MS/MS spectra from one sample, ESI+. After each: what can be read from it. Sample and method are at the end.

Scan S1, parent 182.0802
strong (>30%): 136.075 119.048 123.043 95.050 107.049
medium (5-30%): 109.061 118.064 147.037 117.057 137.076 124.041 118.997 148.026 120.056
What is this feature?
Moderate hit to Tyrosine, NC(Cc1ccc(O)cc1)C(=O)O; C9H11NO3 as [M+H]+. The formula is firmer than the structure. Alternative with the same formula: o-Tyrosine (NC(Cc1ccccc1O)C(=O)O). Compound class: Organic acids and derivatives > Carboxylic acids and derivatives. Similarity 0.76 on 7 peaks. tR 24 s.
Peaks: 136.075: C8H10NO+ (loss of CH2O2); 123.043: C7H7O2+ (loss of C2H5NO); 119.048: C8H7O+ (loss of CH5NO2); 117.057: C8H7N+•; 107.049: C7H7O+ (loss of C2H5NO2)

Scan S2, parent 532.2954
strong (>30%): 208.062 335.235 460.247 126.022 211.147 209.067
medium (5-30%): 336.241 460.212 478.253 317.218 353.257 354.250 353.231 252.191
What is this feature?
Ion C26H46NO8S+, likely [M+H]+ of C26H45NO8S; structure open. Likely class: Steroids and steroid derivatives. tR 231 s.
Peaks: 460.212: C22H36O8S+•; 353.257: C20H35NO4+•; 335.235: C24H31O+; 211.147: C16H19+; 208.062: C7H14NO4S+; 126.022: C2H8NO3S+

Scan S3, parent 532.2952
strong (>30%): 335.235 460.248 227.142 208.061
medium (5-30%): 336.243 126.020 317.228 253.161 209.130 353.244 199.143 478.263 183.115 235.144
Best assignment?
Ion C26H46NO8S+, likely [M+H]+ of C26H45NO8S; structure open. Likely class: Steroids and steroid derivatives. tR 240 s.
Peaks: 478.263: C26H40NO5S+ (loss of 3 H2O); 353.244: C24H33O2+; 336.243: C24H32O+•; 335.235: C24H31O+; 317.228: C21H33S+; 253.161: C15H25OS+; 227.142: C16H19O+; 208.061: C10H10NO4+; 183.115: C14H15+
Ranked candidates for C26H45NO8S [M+H]+: CC(CCC(=O)NCCS(=O)(=O)O)C1CCC2(O)C3C(O)CC4CC(O)CC(O)C4(C)C3CCC12C, p=4%; CC(CCC(=O)NCCS(=O)(=O)O)C1CCC2C3C(O)C(O)C4CC(O)CCC4(C)C3CC(O)C12C (in silico), p=3%; CC(CCC(=O)NCCS(=O)(=O)O)C1CCC2C3C(O)CC4CC(O)CC(O)C4(C)C3CC(O)C12C (in silico), p=3%; other, p=90%

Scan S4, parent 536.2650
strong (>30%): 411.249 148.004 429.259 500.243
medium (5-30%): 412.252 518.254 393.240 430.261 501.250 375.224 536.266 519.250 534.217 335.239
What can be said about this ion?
[M+Na]+ of C26H43NO7S; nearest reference CC(CCC(=O)NCCS(=O)(=O)O)C1CCC2C3C(O)CC4CC(=O)CCC4(C)C3CC(O)C12C, or a close isomer. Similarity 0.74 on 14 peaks. tR 243 s.
Peaks: 536.266: C26H43NNaO7S+ precursor; 518.254: C26H41NNaO6S+ (loss of H2O); 411.249: C24H36NaO4+; 148.004: C2H7NNaO3S+

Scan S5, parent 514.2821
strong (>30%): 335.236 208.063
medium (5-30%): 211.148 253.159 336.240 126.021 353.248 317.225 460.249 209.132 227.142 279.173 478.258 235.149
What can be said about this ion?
Ion C26H44NO7S+, likely [M+H]+ of C26H43NO7S; structure open. Likely class: Steroids and steroid derivatives. tR 244 s.
Peaks: 478.258: C26H40NO5S+ (loss of 2 H2O); 460.249: C26H38NO4S+ (loss of 3 H2O); 335.236: C24H31O+; 317.225: C24H29+; 279.173: C20H23O+; 253.159: C18H21O+; 235.149: C15H23S+; 227.142: C16H19O+; 211.148: C16H19+; 209.132: C16H17+; 208.063: C7H14NO4S+; 126.021: C2H8NO3S+
Ranked candidates for C26H43NO7S [M+H]+: 7-oxo-taurodeoxycholate, CC(CCC(=O)NCCS(=O)(=O)O)C1CCC2C3C(=O)CC4CC(O)CCC4(C)C3CC(O)C12C, p=49%; CC(CCC(=O)NCCS(=O)(=O)O)C1CCC23C4C(CC(O)C12C)C1(C)CCC(O)CC1CC43O, p=3%; other, p=48%

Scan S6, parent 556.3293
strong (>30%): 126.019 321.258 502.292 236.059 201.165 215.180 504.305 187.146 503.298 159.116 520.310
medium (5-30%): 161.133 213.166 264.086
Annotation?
The ion is C29H50NO7S+. Likely class: Steroids and steroid derivatives. tR 300 s.
Peaks: 520.310: C29H46NO5S+ (loss of 2 H2O); 502.292: C26H46O7S+•; 321.258: C21H37S+; 264.086: C13H14NO5+; 236.059: C8H14NO5S+; 215.180: C16H23+; 213.166: C13H25S+; 161.133: C12H17+; 159.116: C12H15+; 126.019: C5H4NO3+

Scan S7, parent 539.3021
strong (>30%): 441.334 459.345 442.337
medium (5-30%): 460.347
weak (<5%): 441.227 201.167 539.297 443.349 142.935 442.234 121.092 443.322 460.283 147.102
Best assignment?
Ion C27H48NaO7S+, likely [M+Na]+ of C27H48O7S; structure open. Likely class: Steroids and steroid derivatives. tR 332 s.
Peaks: 539.297: C27H48NaO7S+ precursor; 459.345: C27H48NaO4+ (loss of SO3); 441.334: C27H46NaO3+ (loss of H2O4S)

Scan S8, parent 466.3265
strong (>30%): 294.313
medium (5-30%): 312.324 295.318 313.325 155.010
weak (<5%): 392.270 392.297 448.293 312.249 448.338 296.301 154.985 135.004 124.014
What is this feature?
Ion C23H49NO6P+, likely [M+H]+ of C23H48NO6P; structure open. Likely class: Glycerophospholipids. tR 397 s.
Peaks: 312.324: C20H42NO+; 294.313: C20H40N+; 155.010: C3H8O5P+
Ranked candidates for C23H48NO6P [M+H]+: CCCCCCCCC=CCCCCCCCCNCCOP(=O)(O)OCC(O)CO (in silico), p=9%; other, p=91%

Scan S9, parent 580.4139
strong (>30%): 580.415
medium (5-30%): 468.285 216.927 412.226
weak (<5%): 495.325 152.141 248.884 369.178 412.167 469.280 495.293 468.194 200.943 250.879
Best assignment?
Not annotated. tR 542 s.

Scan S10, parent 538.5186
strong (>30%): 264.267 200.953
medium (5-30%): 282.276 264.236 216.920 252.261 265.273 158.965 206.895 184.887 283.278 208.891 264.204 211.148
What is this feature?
[M+H]+ of Cer 18:1;O2/16:0, C34H67NO3 (rule-based lipid annotation). tR 568 s.
Peaks: 264.267: C18H34N+

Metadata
Source given for the study: animalia
Instrument: maXis
Preparation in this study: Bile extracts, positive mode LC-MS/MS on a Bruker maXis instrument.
Material: bile
Method: positive mode LC-MS/MS, maXis
Project: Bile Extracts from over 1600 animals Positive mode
